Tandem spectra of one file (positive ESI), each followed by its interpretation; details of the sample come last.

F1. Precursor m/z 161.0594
(77.039 1); (79.055 15) = C6H7+ loss of C4H2O2;
(83.013 2); (85.029 6) = C4H5O2+ loss of C6H4;
(87.045 1); (91.055 1);
(93.045 3); (93.070 2);
(95.049 3); (95.061 1);
(96.045 2); (97.029 15) = C5H5O2+ loss of C5H4;
(99.008 8); (101.024 2);
(103.055 8) = C8H7+ loss of C2H2O2; (105.070 100) = C8H9+ loss of C2O2;
(113.024 32); (115.039 5);
(115.054 2); (119.061 2);
(119.086 2); (120.056 5);
(121.064 2); (125.024 5);
(133.065 38) = C9H9O+ loss of CO; (134.071 1);
(143.034 2); (161.060 16) = C10H9O2+ precursor
Interpretation: Ion formula C10H9O2+; adduct and structure open. RT = 7 s

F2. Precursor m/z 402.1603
(75.001 5); (81.034 23) = C5H5O+;
(85.029 100) = C4H5O2+; (97.029 66) = C5H5O2+;
(99.044 31) = C5H7O2+; (103.040 18) = C4H7O3+;
(109.029 22) = C6H5O2+; (111.045 6) = C6H7O2+;
(113.024 7) = C5H5O3+; (115.040 9) = C5H7O3+;
(127.039 66) = C6H7O3+; (131.034 13) = C5H7O4+;
(141.018 21) = C6H5O4+; (145.049 64) = C6H9O4+;
(159.029 32) = C6H7O5+; (177.039 31) = C6H9O6+;
(185.185 5); (214.997 6);
(231.049 6); (255.050 15) = C11H11O7+ loss of C3H17NO5;
(257.065 10); (263.828 5);
(285.060 14) = C12H13O8+ loss of C2H15NO4; (303.071 20) = C12H15O9+ loss of C2H13NO3;
(384.150 11) = C14H26NO11+ loss of H2O; (402.160 10) = C14H28NO12+ precursor
Interpretation: C14H28NO12+; most likely C14H24O12 as [M+NH4]+. No structure assigned. RT = 51 s

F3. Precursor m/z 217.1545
(77.958 4); (84.960 8);
(97.028 4) = C5H5O2+ loss of C5H16N2O; (113.964 7);
(116.071 11) = C5H10NO2+ loss of C5H11NO; (118.087 100) = C5H12NO2+ loss of C5H9NO;
(130.967 18); (135.834 4);
(148.977 6); (149.019 8);
(154.966 7); (156.981 9);
(157.984 5); (171.149 51) = C9H19N2O+ loss of CH2O2;
(174.991 24); (175.940 10);
(175.995 26); (193.002 9);
(194.006 9); (199.057 38);
(199.146 5); (217.155 84) = C10H21N2O3+ precursor
Interpretation: C10H21N2O3+; most likely C10H20N2O3 as [M+H]+. No structure assigned. RT = 53 s

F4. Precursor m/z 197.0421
(79.055 8) = C6H7+ loss of CH3NaO5; (81.070 22);
(91.055 8); (95.050 5) = C6H7O+ loss of CH3NaO4;
(95.086 7); (109.065 27);
(113.963 5); (121.065 14);
(123.044 5) = C7H7O2+ loss of H3NaO3; (123.080 4);
(125.019 13); (132.958 4);
(135.117 5); (137.060 25);
(137.097 5); (150.998 20);
(151.075 8); (153.077 7);
(155.974 6); (161.096 4);
(165.016 100) = C6H6NaO4+ loss of CH4O; (165.055 18);
(179.071 10); (179.107 10);
(180.088 10); (183.028 24);
(183.065 5); (197.042 80) = C7H10NaO5+ precursor
Interpretation: C7H10NaO5+; most likely C7H10O5 as [M+Na]+. No structure assigned. RT = 54 s

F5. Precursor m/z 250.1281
(88.076 9) = C4H10NO+ loss of C6H10O5; (88.969 4);
(98.060 11) = C5H8NO+ loss of C5H12O5; (99.045 15) = C5H7O2+ loss of C5H13NO4;
(113.964 12); (116.071 64) = C5H10NO2+ loss of C5H10O4;
(118.050 4) = C4H8NO3+ loss of C6H12O3; (128.951 22);
(130.086 12) = C6H12NO2+ loss of C4H8O4; (130.967 8);
(131.975 4); (144.066 7) = C6H10NO3+ loss of C4H10O3;
(148.977 5); (158.081 83) = C7H12NO3+ loss of C3H8O3;
(164.030 4); (172.097 9) = C8H14NO3+ loss of C2H6O3;
(176.092 100) = C7H14NO4+ loss of C3H6O2; (190.071 6) = C7H12NO5+ loss of C3H8O;
(190.107 19); (190.986 6);
(199.940 5); (200.092 6) = C9H14NO4+ loss of CH6O2;
(204.087 9) = C8H14NO5+ loss of C2H6O; (208.944 7);
(208.977 8); (232.118 11) = C10H18NO5+ loss of H2O;
(240.965 8); (250.128 46) = C10H20NO6+ precursor
Interpretation: C10H20NO6+; most likely C10H19NO6 as [M+H]+. No structure assigned. Likely class: Carboxylic acids and derivatives. RT = 54 s

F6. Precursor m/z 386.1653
(81.034 2) = C5H5O+; (85.029 38) = C4H5O2+;
(87.045 1) = C4H7O2+; (91.040 3) = C3H7O3+;
(97.029 100) = C5H5O2+; (99.044 2) = C5H7O2+;
(109.029 3) = C6H5O2+; (113.024 1);
(115.039 8) = C5H7O3+; (127.039 17) = C6H7O3+;
(143.034 3); (145.049 22) = C6H9O4+;
(161.044 6); (163.060 4) = C6H11O5+;
(173.044 2); (191.055 2)
Interpretation: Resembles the [M+NH4]+ spectrum of Palatinose (OCC1OC(OCC2OC(O)(CO)C(O)C2O)C(O)C(O)C1O, m/z 360.1500); the precursor differs by +C2H2. (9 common, 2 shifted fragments) Likely C14H24O11, observed as [M+NH4]+. Probably C2H2 more (two carbons and a double bond); the site is not known. The link is tentative. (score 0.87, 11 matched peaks). RT = 55 s

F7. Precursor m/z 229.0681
(78.890 2); (80.948 2);
(107.950 2); (110.024 3);
(113.107 2); (123.044 2) = C7H7O2+ loss of CH7NaO4;
(124.952 5); (130.109 2);
(130.966 7); (141.102 6);
(142.086 4); (142.962 2);
(148.977 4); (163.940 3);
(166.086 3); (169.047 9) = C6H10NaO4+ loss of C2H4O2;
(170.805 2); (179.069 3);
(187.917 2); (197.042 46) = C7H10NaO5+ loss of CH4O;
(211.058 15) = C8H12NaO5+ loss of H2O; (229.068 100) = C8H14NaO6+ precursor
Interpretation: C8H14NaO6+; most likely C8H14O6 as [M+Na]+. No structure assigned. RT = 60 s

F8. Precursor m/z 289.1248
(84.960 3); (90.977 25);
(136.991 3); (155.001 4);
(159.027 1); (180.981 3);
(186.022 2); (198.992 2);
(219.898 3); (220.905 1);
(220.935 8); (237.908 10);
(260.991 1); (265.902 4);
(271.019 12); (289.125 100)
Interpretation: No annotation. RT = 63 s

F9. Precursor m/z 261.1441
(84.045 63) = C4H6NO+ loss of C7H15NO4; (84.960 5);
(86.097 79) = C5H12N+ loss of C6H9NO5; (102.055 12) = C4H8NO2+ loss of C7H13NO3;
(113.071 4); (129.066 10) = C5H9N2O2+ loss of C6H12O3;
(132.102 78) = C6H14NO2+ loss of C5H7NO3; (141.066 9) = C6H9N2O2+ loss of C5H12O3;
(143.882 2); (161.891 2);
(166.946 5); (194.940 12);
(197.128 100) = C10H17N2O2+ loss of CH2O2 + H2O; (201.074 1);
(211.058 4); (212.952 3);
(217.956 2); (219.898 7);
(222.973 1); (225.123 9) = C11H17N2O3+ loss of 2 H2O;
(229.068 7); (237.908 25);
(243.083 7); (243.134 65) = C11H19N2O4+ loss of H2O
Interpretation: C11H21N2O5+; most likely C11H20N2O5 as [M+H]+. No structure assigned. RT = 70 s.
Structure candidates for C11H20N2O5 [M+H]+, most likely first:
Glu-Leu, CC(C)CC(NC(=O)C(N)CCC(=O)O)C(=O)O (0.50)
glutamylisoleucine, CCC(C)C(NC(=O)C(N)CCC(=O)O)C(=O)O (0.04)
not listed (0.46)

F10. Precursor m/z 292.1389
(85.029 5) = C4H5O2+; (87.045 32) = C4H7O2+;
(96.045 10) = C5H6NO+ loss of C7H16O6; (98.060 20) = C5H8NO+ loss of C7H14O6;
(99.044 8) = C5H7O2+ loss of C7H15NO5; (112.076 3);
(114.055 4); (117.055 3);
(126.055 7) = C6H8NO2+ loss of C6H14O5; (128.071 11) = C6H10NO2+ loss of C6H12O5;
(132.066 44) = C5H10NO3+ loss of C7H12O4; (140.070 6) = C7H10NO2+ loss of C5H12O5;
(146.081 6) = C6H12NO3+ loss of C6H10O4; (154.086 8) = C8H12NO2+ loss of C4H10O5;
(156.065 17) = C7H10NO3+ loss of C5H12O4; (158.081 17) = C7H12NO3+ loss of C5H10O4;
(172.097 12) = C8H14NO3+ loss of C4H8O4; (182.081 5) = C9H12NO3+ loss of C3H10O4;
(188.092 6) = C8H14NO4+ loss of C4H8O3; (196.097 5) = C10H14NO3+ loss of C2H8O4;
(200.092 20) = C9H14NO4+ loss of C3H8O3; (206.102 10) = C8H16NO5+ loss of C4H6O2;
(214.107 8) = C10H16NO4+ loss of C2H6O3; (218.102 100) = C9H16NO5+ loss of C3H6O2;
(232.118 14) = C10H18NO5+ loss of C2H4O2; (242.102 3);
(274.128 22) = C12H20NO6+ loss of H2O; (292.139 57) = C12H22NO7+ precursor
Interpretation: C12H22NO7+; most likely C12H21NO7 as [M+H]+. No structure assigned. RT = 71 s

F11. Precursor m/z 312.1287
(81.034 13) = C5H5O+; (85.029 78) = C4H5O2+;
(87.008 37) = C3H3O3+; (97.029 46) = C5H5O2+;
(99.044 13) = C5H7O2+; (105.019 100) = C3H5O4+;
(108.045 3); (109.029 25) = C6H5O2+;
(126.055 1); (127.039 82) = C6H7O3+ loss of C5H15NO6;
(129.018 2); (145.049 29) = C6H9O4+ loss of C5H13NO5;
(147.029 2); (149.185 1);
(159.029 12) = C6H7O5+ loss of C5H15NO4; (189.041 1);
(213.040 3); (231.050 20) = C9H11O7+ loss of C2H11NO2;
(249.061 4); (288.930 2);
(309.220 1); (309.256 2)
Interpretation: C11H22NO9+; most likely C11H18O9 as [M+NH4]+. No structure assigned. RT = 87 s.
Structure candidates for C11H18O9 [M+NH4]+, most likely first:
CCOC1OC(COC(=O)CC(=O)O)C(O)C(O)C1O (in silico) (0.19)
not listed (0.81)

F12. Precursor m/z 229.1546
(86.097 52) = C5H12N+ loss of C6H9NO3; (116.071 100) = C5H10NO2+ loss of C6H11NO;
(130.967 2); (148.977 2);
(163.940 1); (164.942 1);
(229.155 11) = C11H21N2O3+ precursor
Interpretation: C11H21N2O3+; most likely C11H20N2O3 as [M+H]+. No structure assigned. Likely class: Carboxylic acids and derivatives. RT = 92 s.
Structure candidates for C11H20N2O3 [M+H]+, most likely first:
H-Ile-Pro-OH, CCC(C)C(N)C(=O)N1CCCC1C(=O)O (0.18)
Leucylproline, CC(C)CC(N)C(=O)N1CCCC1C(=O)O (0.14)
not listed (0.68)

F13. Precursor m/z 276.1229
(79.055 4) = C6H7+ loss of C9H11NO4; (87.045 37) = C4H7O2+ loss of C11H11NO2;
(99.045 3) = C5H7O2+ loss of C10H11NO2; (153.055 7) = C8H9O3+ loss of C7H9NO;
(158.060 6) = C10H8NO+ loss of C5H10O3; (158.998 4);
(163.039 6) = C9H7O3+ loss of C6H11NO; (190.086 64) = C11H12NO2+ loss of C4H6O2;
(195.066 9) = C10H11O4+ loss of C5H7N; (207.066 4) = C11H11O4+ loss of C4H7N;
(208.884 10); (252.875 5);
(276.123 100) = C15H18NO4+ precursor
Interpretation: Ion formula C15H18NO4+; adduct and structure open. RT = 160 s

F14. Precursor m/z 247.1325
(105.070 7) = C8H9+ loss of C7H10O3; (119.086 6) = C9H11+ loss of C6H8O3;
(131.086 7) = C10H11+ loss of C5H8O3; (133.101 6) = C10H13+ loss of C5H6O3;
(143.085 28) = C11H11+ loss of C4H8O3; (145.101 10) = C11H13+ loss of C4H6O3;
(156.093 8); (157.101 14) = C12H13+ loss of C3H6O3;
(159.117 8); (161.096 21) = C11H13O+ loss of C4H6O2;
(171.080 12) = C12H11O+ loss of C3H8O2; (171.117 15) = C13H15+ loss of C2H4O3;
(173.096 7) = C12H13O+ loss of C3H6O2; (173.132 7) = C13H17+ loss of C2H2O3;
(174.104 11) = C12H14O+•; (175.112 26) = C12H15O+ loss of C3H4O2;
(183.117 9) = C14H15+ loss of CH2O2 + H2O; (186.104 13);
(187.112 8); (189.091 31) = C12H13O2+ loss of C3H6O;
(189.127 30) = C13H17O+ loss of C2H2O2; (196.088 9);
(199.112 16) = C14H15O+ loss of CH4O2; (201.127 17) = C14H17O+ loss of CH2O2;
(211.112 53) = C15H15O+ loss of 2 H2O; (217.122 100) = C14H17O2+ loss of CH2O;
(229.122 12) = C15H17O2+ loss of H2O; (247.133 41) = C15H19O3+ precursor
Interpretation: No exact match. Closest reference: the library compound, CC1C(=O)OC2C1CCC1(C)C(=O)C(=O)C(O)C(C)C21 ([M+H]+ 281.1384), shifted by -34.0055 (-H2O2). (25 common, 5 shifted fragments) Likely C15H18O3, observed as [M+H]+. The scaffold is a hypothesis. RT = 161 s

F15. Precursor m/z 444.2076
(85.029 32) = C4H5O2+; (87.045 2);
(91.039 2); (97.029 100) = C5H5O2+;
(99.044 2); (109.029 2);
(115.039 13) = C5H7O3+; (127.039 14) = C6H7O3+;
(143.034 2); (145.050 30) = C6H9O4+;
(161.044 7) = C6H9O5+; (163.060 6) = C6H11O5+;
(173.044 2); (191.055 1);
(199.112 1); (201.128 6) = C14H17O+;
(219.138 2); (229.122 6) = C15H17O2+;
(247.133 13) = C15H19O3+ loss of C2H15NO9; (259.082 1)
Interpretation: C17H34NO12+; most likely C17H30O12 as [M+NH4]+. No structure assigned. RT = 163 s

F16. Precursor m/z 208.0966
(79.055 1); (84.960 6);
(106.065 1); (125.986 2);
(130.065 3) = C9H8N+ loss of C2H6O3; (143.997 1);
(148.076 1); (158.060 10) = C10H8NO+ loss of CH6O2;
(176.070 3) = C10H10NO2+ loss of CH4O; (190.086 18) = C11H12NO2+ loss of H2O;
(208.097 100) = C11H14NO3+ precursor
Interpretation: Ion formula C11H14NO3+; adduct and structure open. RT = 165 s

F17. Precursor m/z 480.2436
(85.029 19) = C4H5O2+; (97.029 25) = C5H5O2+;
(104.107 17); (115.039 20) = C5H7O3+;
(123.080 6) = C8H11O+; (131.086 10) = C10H11+;
(133.050 13) = C5H9O4+; (133.101 19) = C10H13+;
(145.102 11) = C11H13+; (147.117 10) = C11H15+;
(157.101 10) = C12H13+; (159.117 21) = C12H15+;
(169.050 7) = C8H9O4+; (171.117 33) = C13H15+;
(173.132 71) = C13H17+; (177.128 16) = C12H17O+;
(187.148 47) = C14H19+; (197.132 29) = C15H17+;
(203.143 15) = C14H19O+; (205.159 15) = C14H21O+;
(215.143 70) = C15H19O+; (233.153 100) = C15H21O2+;
(251.139 7); (251.164 90) = C15H23O3+;
(269.175 25) = C15H25O4+; (391.175 9) = C21H27O7+ loss of H11NO4;
(409.186 47) = C21H29O8+ loss of H9NO3; (427.195 28)
Interpretation: Ion formula C21H38NO11+; adduct and structure open. RT = 166 s

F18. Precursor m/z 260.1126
(85.029 3); (87.045 44) = C4H7O2+ loss of C7H11NO4;
(96.045 3); (98.060 4);
(99.044 6) = C5H7O2+ loss of C6H11NO4; (100.040 4);
(112.076 1); (114.055 12) = C5H8NO2+ loss of C6H10O4;
(116.071 1); (117.055 12) = C5H9O3+ loss of C6H9NO3;
(124.076 2); (128.071 2);
(130.086 3); (140.070 2);
(142.050 2); (146.081 17) = C6H12NO3+ loss of C5H6O3;
(158.081 20) = C7H12NO3+ loss of C4H6O3; (165.054 4) = C9H9O3+ loss of C2H9NO3;
(172.943 1); (174.076 2);
(184.097 2); (186.076 76) = C8H12NO4+ loss of C3H6O2;
(193.049 3); (211.059 1);
(214.107 2); (232.118 100) = C10H18NO5+ loss of CO;
(242.102 6) = C11H16NO5+ loss of H2O; (260.113 37) = C11H18NO6+ precursor
Interpretation: Ion formula C11H18NO6+; adduct and structure open. RT = 167 s

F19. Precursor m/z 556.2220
(85.029 2); (97.029 2);
(115.039 1); (121.065 1);
(133.050 1); (135.044 2);
(145.050 1); (149.060 6) = C9H9O2+;
(177.055 19) = C10H9O3+; (191.070 5) = C11H11O3+;
(195.065 15) = C10H11O4+; (197.081 2);
(209.081 100) = C11H13O4+; (227.091 1)
Interpretation: C22H38NO15+; most likely C22H34O15 as [M+NH4]+. No structure assigned. Likely class: Prenol lipids. RT = 171 s

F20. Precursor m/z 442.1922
(81.034 21) = C5H5O+; (85.029 100) = C4H5O2+;
(91.040 6) = C3H7O3+; (97.029 55) = C5H5O2+;
(97.066 7) = C6H9O+; (99.044 19) = C5H7O2+;
(103.039 13) = C4H7O3+; (109.029 17) = C6H5O2+;
(113.024 5) = C5H5O3+; (115.040 7) = C5H7O3+;
(127.039 62) = C6H7O3+; (131.034 12) = C5H7O4+;
(135.081 4) = C9H11O+; (141.018 20) = C6H5O4+;
(145.050 54) = C6H9O4+; (153.092 5) = C9H13O2+;
(159.029 34) = C6H7O5+; (177.039 38) = C6H9O6+;
(207.983 4); (235.977 11);
(255.050 15); (257.067 9);
(263.972 14); (273.060 13);
(285.061 12); (303.071 19);
(307.998 14); (424.183 6) = C17H30NO11+ loss of H2O
Interpretation: C17H32NO12+; most likely C17H28O12 as [M+NH4]+. No structure assigned. RT = 171 s

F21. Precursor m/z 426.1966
(81.034 1); (85.029 34) = C4H5O2+;
(87.045 2); (91.039 2);
(97.029 100) = C5H5O2+; (99.044 3);
(101.024 1); (109.029 2);
(113.023 1); (115.039 11) = C5H7O3+;
(127.039 13) = C6H7O3+; (143.034 3);
(145.049 23) = C6H9O4+; (161.044 7) = C6H9O5+;
(163.060 4) = C6H11O5+; (173.045 2);
(191.055 1); (209.080 2);
(211.086 1); (259.081 2)
Interpretation: C17H32NO11+; most likely C17H28O11 as [M+NH4]+. No structure assigned. RT = 172 s

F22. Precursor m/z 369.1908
(79.055 2); (81.070 17) = C6H9+;
(85.029 3); (91.055 3);
(93.070 6) = C7H9+; (95.086 12) = C7H11+;
(97.029 2); (105.070 16) = C8H9+;
(107.079 2); (107.086 11) = C8H11+;
(109.102 2); (119.086 29) = C9H11+;
(121.101 13) = C9H13+; (125.023 2);
(131.086 4); (133.101 16) = C10H13+;
(135.117 2); (147.117 6) = C11H15+;
(157.101 2); (159.117 3);
(171.117 10) = C13H15+ loss of C6H14O7; (173.132 22) = C13H17+ loss of C6H12O7;
(175.148 100) = C13H19+ loss of C6H10O7; (177.055 3);
(177.164 29) = C13H21+ loss of C6H8O7; (191.070 3);
(193.159 6) = C13H21O+ loss of C6H8O6; (201.127 3)
Interpretation: Ion formula C19H29O7+; adduct and structure open. RT = 176 s

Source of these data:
Organism or sample type: Stachytarpheta cayennensis
Instrument: Q Exactive
Run details: extract: methanol-water (4:1); latitude and longitude as deposited: 21.62 N, 158.02 W; material: plant; method: C18 reverse phase, positive mode, Q Exactive
Project: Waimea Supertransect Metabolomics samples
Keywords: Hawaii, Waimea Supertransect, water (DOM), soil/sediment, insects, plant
